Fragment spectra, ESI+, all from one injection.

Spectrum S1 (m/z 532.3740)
104.107 [1000] [C5H14NO+], 532.376 [523] [precursor], 473.301 [508] [C23H47NaO6P+ loss of C3H9N], 86.097 [403] [C5H12N+], 71.074 [73], 125.000 [57], 146.982 [52] [C2H5NaO4P+], 60.082 [25] [C3H10N+], 163.016 [25], 98.097 [25], 184.074 [23], 156.138 [22]
-> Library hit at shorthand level: LPC O-18:0 | C26H56NO6P | [M+Na]+. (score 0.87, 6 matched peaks). Eluted at 441 s.

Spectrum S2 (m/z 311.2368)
311.236 [1000] [precursor], 293.226 [463] [C22H29+ loss of H2O], 156.077 [129], 131.086 [100] [C10H11+], 161.096 [92] [C11H13O+], 81.070 [92] [C6H9+], 267.210 [90], 108.045 [88], 171.117 [84] [C13H15+], 156.012 [83], 95.086 [76] [C7H11+], 211.149 [72] [C16H19+], 67.055 [69] [C5H7+], 159.080 [68] [C11H11O+], 117.070 [68] [C9H9+], 143.086 [66] [C11H11+], 129.070 [65] [C10H9+], 91.055 [63] [C7H7+], 105.070 [62] [C8H9+], 93.071 [62] [C7H9+], 145.101 [61] [C11H13+], 69.071 [59] [C5H9+], 209.132 [59] [C16H17+], 181.101 [58] [C14H13+], 183.117 [57] [C14H15+], 157.101 [57] [C12H13+], 237.164 [56] [C18H21+ loss of C4H10O], 169.101 [54] [C13H13+]
-> The ion is C22H31O+. Eluted at 485 s.

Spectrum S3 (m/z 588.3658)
104.107 [1000] [C5H14NO+], 184.073 [953] [C5H15NO4P+], 86.097 [545] [C5H12N+], 588.366 [323] [precursor], 125.000 [301] [C2H6O4P+], 60.081 [185] [C3H10N+], 71.074 [82], 570.356 [50] [C30H53NO7P+ loss of H2O], 98.985 [41] [H4O4P+]
-> [M+H]+ of PC 22:3, C30H54NO8P. Eluted at 355 s.

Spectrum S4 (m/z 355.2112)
81.070 [1000] [C6H9+], 109.101 [797] [C8H13+], 95.086 [699] [C7H11+], 123.117 [541] [C9H15+], 69.070 [448] [C5H9+], 85.065 [429] [C5H9O+], 67.055 [368] [C5H7+], 177.164 [339] [C13H21+], 107.086 [327] [C8H11+], 93.070 [313] [C7H9+], 337.201 [300] [C19H29O5+ loss of H2O], 121.101 [265] [C9H13+], 55.055 [221] [C4H7+], 105.070 [212] [C8H9+], 119.086 [207] [C9H11+], 319.188 [182], 83.086 [167] [C6H11+], 355.209 [157] [precursor], 308.899 [154], 147.117 [149] [C11H15+], 57.071 [147] [C4H9+], 79.055 [144] [C6H7+], 137.133 [143] [C10H17+], 179.180 [141] [C13H23+], 145.101 [140] [C11H13+], 135.117 [133] [C10H15+], 301.180 [126] [C19H25O3+ loss of 3 H2O], 97.101 [123] [C7H13+]
-> The ion is C19H31O6+. Eluted at 327 s.

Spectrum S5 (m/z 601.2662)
299.139 [1000] [C17H19N2O3+], 303.134 [130] [C16H19N2O4+], 225.102 [104] [C14H13N2O+], 243.113 [100] [C14H15N2O2+], 285.124 [96] [C16H17N2O3+], 271.143 [74], 255.113 [56] [C15H15N2O2+], 239.118 [56] [C15H15N2O+], 211.123 [51] [C14H15N2+], 301.155 [48] [C17H21N2O3+], 300.145 [47] [C14H22NO6+], 212.131 [47], 257.128 [42], 104.107 [39], 240.126 [39], 228.090 [36], 301.121 [22]
-> The ion is C33H37N4O7+. Eluted at 324 s.

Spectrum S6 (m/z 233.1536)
121.065 [1000] [C8H9O+], 233.153 [461] [precursor], 215.143 [309] [C15H19O+ loss of H2O], 83.086 [247] [C6H11+], 93.070 [190] [C7H9+], 135.081 [135] [C9H11O+ loss of C6H10O], 95.086 [86] [C7H11+], 55.055 [80] [C4H7+], 91.055 [79] [C7H7+], 81.070 [70] [C6H9+], 105.070 [69] [C8H9+], 123.080 [60] [C8H11O+], 145.101 [60] [C11H13+ loss of C4H8O2], 119.086 [58] [C9H11+], 97.065 [55] [C6H9O+], 187.149 [45] [C14H19+ loss of CH2O2], 107.086 [45] [C8H11+], 173.096 [41] [C12H13O+ loss of C3H8O], 111.081 [39], 103.055 [38], 159.081 [33], 79.055 [24], 131.086 [24], 67.055 [23], 159.117 [23], 163.112 [20]
-> The ion is C15H21O2+. Eluted at 334 s.

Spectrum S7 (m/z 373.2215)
177.164 [1000] [C13H21+], 95.086 [818] [C7H11+], 81.070 [659] [C6H9+], 121.101 [632] [C9H13+], 109.101 [616] [C8H13+], 123.117 [528] [C9H15+], 69.071 [478] [C5H9+], 107.086 [438] [C8H11+], 93.070 [328] [C7H9+], 135.117 [292] [C10H15+], 85.065 [229] [C5H9O+], 67.055 [218] [C5H7+], 141.018 [213] [C6H5O4+], 83.086 [199] [C6H11+], 337.201 [194] [C19H29O5+ loss of 2 H2O], 147.117 [175] [C11H15+], 105.070 [165] [C8H9+], 137.133 [162] [C10H17+], 55.055 [108] [C4H7+], 179.180 [108] [C13H23+], 79.055 [108] [C6H7+], 119.086 [105] [C9H11+], 95.013 [92] [C5H3O2+], 133.102 [91] [C10H13+], 319.190 [83] [C19H27O4+ loss of 3 H2O], 85.029 [80] [C4H5O2+], 133.049 [75] [C5H9O4+], 97.029 [70] [C5H5O2+]
-> C19H33O7+; most likely C19H32O7 as [M+H]+. No structure assigned. Eluted at 327 s.

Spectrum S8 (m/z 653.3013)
83.050 [1000] [C5H7O+], 184.074 [952] [C4H11FN3O4+], 337.024 [905] [C12H6FN4O7+], 579.227 [801] [C30H32FN4O7+ loss of C4H10O], 145.101 [494] [C11H13+], 57.071 [423] [C4H9+], 635.289 [388] [C34H40FN4O7+ loss of H2O], 91.055 [386], 86.097 [375] [C5H12N+], 597.238 [353] [C30H34FN4O8+ loss of C4H8], 185.077 [339], 523.164 [285] [C26H24FN4O7+], 186.078 [270], 105.070 [265] [C8H9+], 125.000 [260], 393.087 [214], 467.100 [198] [C22H16FN4O7+], 117.070 [191] [C9H9+], 147.117 [188] [C11H15+], 653.300 [183] [precursor], 55.055 [182] [C4H7+], 131.085 [170] [C10H11+], 581.244 [168] [C30H34FN4O7+ loss of C4H8O], 175.016 [167] [C5H4FN2O4+], 239.047 [164] [C10H8FN2O4+], 525.181 [154] [C26H26FN4O7+], 141.070 [145] [C11H9+], 159.081 [145] [C11H11O+]
-> Best formula C34H41FN4O8 as [M+H]+; not identified further. Eluted at 458 s.

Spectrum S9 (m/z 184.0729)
184.073 [1000] [precursor], 86.097 [712] [C5H12N+ loss of H3PO4], 125.000 [553] [C2H6O4P+ loss of C3H9N], 60.082 [135] [C3H10N+], 98.985 [92] [H4O4P+ loss of C5H11N], 71.074 [60], 104.107 [34] [C5H14NO+ loss of HPO3], 118.968 [22], 141.983 [20]
-> The ion is C5H15NO4P+. Possibly formed in the source. Eluted at 395 s.

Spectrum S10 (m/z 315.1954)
315.195 [1000] [precursor], 269.190 [382] [C19H25O+ loss of CH2O2], 133.065 [304] [C9H9O+], 213.128 [234] [C15H17O+], 251.179 [201] [C19H23+ loss of CH2O2 + H2O], 105.070 [124] [C8H9+], 297.185 [118] [C20H25O2+ loss of H2O], 254.166 [108], 159.117 [97] [C12H15+], 241.195 [94] [C18H25+ loss of C2H2O3], 195.117 [89] [C15H15+], 107.086 [85] [C8H11+], 171.116 [76] [C13H15+], 287.200 [75], 185.133 [75] [C14H17+], 95.086 [74] [C7H11+], 259.133 [72] [C16H19O3+ loss of C4H8], 157.101 [70] [C12H13+], 93.070 [65] [C7H9+], 131.085 [63] [C10H11+], 145.101 [61] [C11H13+], 239.143 [59], 257.154 [52], 197.133 [51] [C15H17+], 119.086 [51] [C9H11+], 81.070 [49] [C6H9+], 236.156 [49], 211.148 [48] [C16H19+]
-> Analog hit: 7-hydroxy-1,4a-dimethyl-9-oxo-7-propan-2-yl-2,3,4,4b,5,6,10,10a-octahydrophenanthrene-1-carboxylic acid | CC(C)C1(O)C=C2C(=O)CC3C(C)(C(=O)O)CCCC3(C)C2CC1 | [M+H-H2O]+ | delta -2.0157 | -H2. Ion formula C20H27O3+. The formula is firmer than the structure. Eluted at 340 s.

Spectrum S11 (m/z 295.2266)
277.216 [1000] [C18H29O2+ loss of H2O], 81.070 [426] [C6H9+], 67.055 [357] [C5H7+], 93.070 [351] [C7H9+], 151.112 [329] [C10H15O+], 81.034 [311] [C5H5O+], 79.055 [308] [C6H7+], 95.050 [276] [C6H7O+], 69.071 [244] [C5H9+], 55.055 [242] [C4H7+], 107.086 [233] [C8H11+], 105.070 [225] [C8H9+], 91.055 [187] [C7H7+], 71.086 [182] [C5H11+], 95.086 [176] [C7H11+], 121.101 [158] [C9H13+], 83.050 [151] [C5H7O+], 179.143 [147], 119.086 [133] [C9H11+], 109.102 [127] [C8H13+], 184.073 [126], 104.107 [124], 133.101 [122] [C10H13+], 83.086 [104] [C6H11+], 57.070 [101] [C4H9+], 147.117 [101] [C11H15+], 259.205 [96] [C18H27O+ loss of 2 H2O], 161.132 [88] [C12H17+]
-> The ion is C18H31O3+. Eluted at 421 s.

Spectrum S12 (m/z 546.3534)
104.107 [1000] [C5H14NO+], 487.279 [649] [C23H45NaO7P+ loss of C3H9N], 546.353 [480] [precursor], 146.982 [448] [C2H5NaO4P+], 86.097 [430] [C5H12N+], 57.071 [179] [C4H9+], 341.304 [149], 71.086 [114] [C5H11+], 71.074 [76], 85.102 [71] [C6H13+], 95.086 [67] [C7H11+], 81.070 [52] [C6H9+], 60.081 [48] [C3H10N+], 57.034 [43], 67.055 [35], 83.086 [34] [C6H11+], 69.070 [32], 109.101 [32] [C8H13+], 97.102 [24], 55.055 [24]
-> LPC 18:0, C26H54NO7P, [M+Na]+ (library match). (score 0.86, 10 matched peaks). Eluted at 424 s.

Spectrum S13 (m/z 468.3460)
62.061 [1000] [C2H8NO+], 425.302 [570] [C21H46O6P+ loss of C2H5N], 75.045 [439] [C3H7O2+], 98.985 [392] [H4O4P+], 57.071 [273] [C4H9+], 71.086 [250] [C5H11+], 327.325 [182], 57.034 [145] [C3H5O+], 85.102 [141] [C6H13+], 142.027 [113] [C2H9NO4P+], 173.021 [102] [C3H10O6P+], 155.010 [94] [C3H8O5P+], 184.073 [57] [C5H15NO4P+], 104.107 [56] [C5H14NO+], 450.334 [51] [C23H49NO5P+ loss of H2O], 468.343 [40] [precursor], 124.016 [37], 89.060 [33], 407.291 [32], 86.097 [31], 355.215 [30], 224.040 [28], 455.999 [28], 66.081 [22], 135.123 [21]
-> The ion is C23H51NO6P+. Likely class: Glycerophospholipids. Possibly formed in the source. Eluted at 431 s.

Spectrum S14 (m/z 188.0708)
142.065 [1000] [C10H8N+ loss of CH2O2], 160.076 [989] [C10H10NO+ loss of CO], 188.071 [516] [precursor], 115.054 [121] [C9H7+ loss of C2H3NO2], 143.073 [108] [C10H9N+•], 132.081 [93] [C9H10N+ loss of C2O2], 119.968 [87], 84.960 [76], 55.935 [73], 144.081 [71] [C10H10N+ loss of CO2], 56.966 [64], 146.060 [62] [C9H8NO+ loss of C2H2O], 90.948 [61], 118.968 [59], 120.976 [58], 117.953 [57], 56.936 [52], 105.935 [47], 164.942 [46], 118.065 [28], 118.960 [28], 163.941 [27], 116.952 [27], 164.967 [25], 57.071 [25], 128.951 [22]
-> The ion is C11H10NO2+. Eluted at 339 s.

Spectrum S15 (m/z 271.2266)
271.227 [1000] [precursor], 81.070 [665] [C6H9+], 69.071 [649] [C5H9+], 95.086 [543] [C7H11+], 67.055 [470] [C5H7+], 57.071 [453] [C4H9+], 83.086 [399] [C6H11+], 97.102 [333] [C7H13+], 71.050 [330] [C4H7O+], 109.101 [329] [C8H13+], 217.195 [299] [C16H25+ loss of 3 H2O], 55.055 [298] [C4H7+], 71.086 [268] [C5H11+], 99.081 [249] [C6H11O+], 135.117 [240] [C10H15+], 123.117 [217] [C9H15+], 111.117 [205] [C8H15+], 93.070 [203] [C7H9+], 85.065 [178] [C5H9O+], 235.205 [177], 225.221 [175] [C15H29O+ loss of CH2O2], 79.055 [173] [C6H7+], 121.101 [160] [C9H13+], 253.215 [146], 119.086 [142] [C9H11+], 57.034 [91] [C3H5O+], 151.149 [81] [C11H19+], 147.117 [72] [C11H15+]
-> The ion is C16H31O3+. Eluted at 411 s.

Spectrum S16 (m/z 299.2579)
95.086 [1000] [C7H11+], 81.070 [898] [C6H9+], 69.070 [839] [C5H9+], 83.086 [834] [C6H11+], 299.257 [798] [precursor], 67.055 [602] [C5H7+], 109.102 [576] [C8H13+], 97.102 [571] [C7H13+], 55.055 [549] [C4H7+], 57.071 [454] [C4H9+], 111.117 [392] [C8H15+], 263.237 [352] [C18H31O+ loss of 2 H2O], 123.117 [332] [C9H15+], 71.086 [270] [C5H11+], 85.102 [186] [C6H13+], 245.226 [180], 281.247 [177], 107.086 [171], 71.050 [108], 99.081 [105], 253.253 [105] [C17H33O+ loss of CH2O2], 135.117 [99], 121.101 [86], 149.132 [86], 93.070 [84], 85.065 [78], 147.117 [75] [C11H15+], 235.242 [67]
-> [M+H-H2O]+ of 9,10-Dihydroxystearic acid (C18H36O4); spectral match. CCCCCCCCC(O)C(O)CCCCCCCC(=O)O Shorthand FA 18:0;O2. Chain isomers are possible. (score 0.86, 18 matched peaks). Eluted at 449 s.

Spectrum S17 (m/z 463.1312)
225.043 [1000], 299.061 [896] [C16H13NO3S+•], 223.064 [536], 91.058 [304] [C4H11S+], 283.030 [230] [C15H9NO3S+•], 227.022 [221], 355.069 [206] [C19H10F3N2O2+], 266.999 [179], 167.055 [169], 73.047 [168], 281.050 [146], 297.082 [119], 285.009 [109], 149.045 [95], 114.074 [86], 268.978 [78], 445.366 [25], 209.012 [24], 207.033 [21], 169.035 [20]
-> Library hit: CC1CN(c2ccc(OC(F)(F)F)cc2)CC(C)N1S(=O)(=O)c1cccc2c1CC(C(=O)O)C2; C23H25F3N2O5S; [M+H-2H2O]+. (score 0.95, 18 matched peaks). Eluted at 480 s.

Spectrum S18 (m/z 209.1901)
209.190 [1000] [precursor], 153.127 [508] [C10H17O+ loss of C4H8], 95.086 [333] [C7H11+], 125.096 [309] [C8H13O+ loss of C6H12], 135.117 [261] [C10H15+ loss of C4H10O], 57.071 [248] [C4H9+], 117.960 [234], 107.086 [211] [C8H11+], 83.086 [197] [C6H11+], 109.101 [181] [C8H13+], 85.102 [154] [C6H13+], 69.070 [153] [C5H9+], 121.101 [113] [C9H13+ loss of C5H12O], 111.081 [111] [C7H11O+ loss of C7H14], 93.070 [108] [C7H9+], 191.179 [103] [C14H23+ loss of H2O], 59.050 [102] [C3H7O+], 167.143 [99] [C11H19O+ loss of C3H6], 55.055 [97] [C4H7+], 84.960 [95], 81.071 [90] [C6H9+], 97.065 [85] [C6H9O+], 194.130 [70], 67.055 [67] [C5H7+], 83.050 [65] [C5H7O+], 144.959 [54], 149.132 [45] [C11H17+ loss of C3H8O], 97.101 [43] [C7H13+]
-> The ion is C14H25O+. Eluted at 352 s.
Possible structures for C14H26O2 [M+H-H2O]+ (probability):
- 2,4,7,9-Tetramethyl-5-decyne-4,7-diol, CC(C)CC(C)(O)C#CC(C)(O)CC(C)C: 0.30
- other: 0.70

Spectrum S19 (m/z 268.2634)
268.263 [1000] [precursor], 100.076 [275] [C5H10NO+], 86.061 [151] [C4H8NO+], 57.071 [59] [C4H9+], 70.066 [46] [C4H8N+], 58.066 [43] [C3H8N+], 71.086 [21] [C5H11+], 72.081 [14] [C4H10N+], 56.050 [12] [C3H6N+], 221.907 [10], 85.102 [8]
-> The ion is C17H34NO+. Eluted at 339 s.

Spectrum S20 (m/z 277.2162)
277.216 [1000] [precursor], 93.070 [552] [C7H9+], 107.086 [419] [C8H11+], 79.055 [364] [C6H7+], 135.117 [330] [C10H15+], 81.070 [302] [C6H9+], 67.055 [292] [C5H7+], 121.101 [263] [C9H13+], 95.086 [234] [C7H11+], 91.055 [215] [C7H7+], 105.070 [192] [C8H9+], 69.071 [152] [C5H9+], 119.086 [152] [C9H11+], 133.065 [149], 55.055 [127] [C4H7+], 109.102 [120] [C8H13+], 149.133 [116] [C11H17+], 134.069 [97], 259.205 [89], 83.086 [60] [C6H11+], 147.117 [58] [C11H15+], 135.080 [58], 235.170 [53] [C15H23O2+ loss of C3H6], 109.065 [50] [C7H9O+], 173.132 [45], 71.050 [44], 187.148 [44], 57.071 [42] [C4H9+]
-> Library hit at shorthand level: FA 18:3;O | C18H30O3 | [M+H-H2O]+. Eluted at 349 s.

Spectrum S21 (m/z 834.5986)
184.073 [1000], 86.097 [979] [C5H12N+], 146.982 [748] [C2H5NaO4P+], 651.531 [506], 775.522 [320], 834.596 [275] [precursor], 125.000 [225], 71.074 [193], 67.055 [147] [C5H7+], 81.070 [145] [C6H9+], 95.086 [118] [C7H11+], 93.070 [116] [C7H9+], 79.055 [97] [C6H7+], 91.055 [76] [C7H7+], 71.086 [65] [C5H11+], 69.070 [64] [C5H9+], 60.082 [53] [C3H10N+], 629.549 [53] [C39H74NaO4+], 107.086 [47] [C8H11+], 109.102 [47] [C8H13+], 98.985 [39], 85.102 [38], 121.101 [34], 83.086 [33], 105.070 [27], 119.086 [23]
-> The ion is C46H86NNaO8P+. Likely class: Glycerophospholipids. Eluted at 488 s.

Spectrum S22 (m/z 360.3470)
360.347 [1000] [precursor], 298.310 [403] [C19H40NO+ loss of C2H6O2], 88.076 [200] [C4H10NO+], 70.066 [133] [C4H8N+], 102.092 [109] [C5H12NO+], 57.071 [59] [C4H9+], 71.086 [30] [C5H11+], 135.117 [26] [C10H15+], 342.335 [24], 191.180 [20] [C14H23+], 114.072 [12], 58.066 [11], 69.071 [9], 95.086 [8]
-> C21H46NO3+; most likely C21H45NO3 as [M+H]+. No structure assigned. Likely class: Organonitrogen compounds. Eluted at 366 s.
Possible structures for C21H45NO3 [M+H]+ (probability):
- CCCCCCCCCCCCCCCN(CCO)CCOCCO (in silico): 0.22
- other: 0.78

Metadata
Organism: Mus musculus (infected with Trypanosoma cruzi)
Acquired on: Q Exactive
Preparation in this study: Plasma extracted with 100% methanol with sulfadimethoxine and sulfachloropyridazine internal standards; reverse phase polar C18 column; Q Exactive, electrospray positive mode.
Run details: health: acute Chagas disease; extract: methanol (100%); treatment: untreated; material: blood plasma; method: polar C18, positive mode, Q Exactive; latitude and longitude as deposited: 35.19 N, 97.44 W
Project: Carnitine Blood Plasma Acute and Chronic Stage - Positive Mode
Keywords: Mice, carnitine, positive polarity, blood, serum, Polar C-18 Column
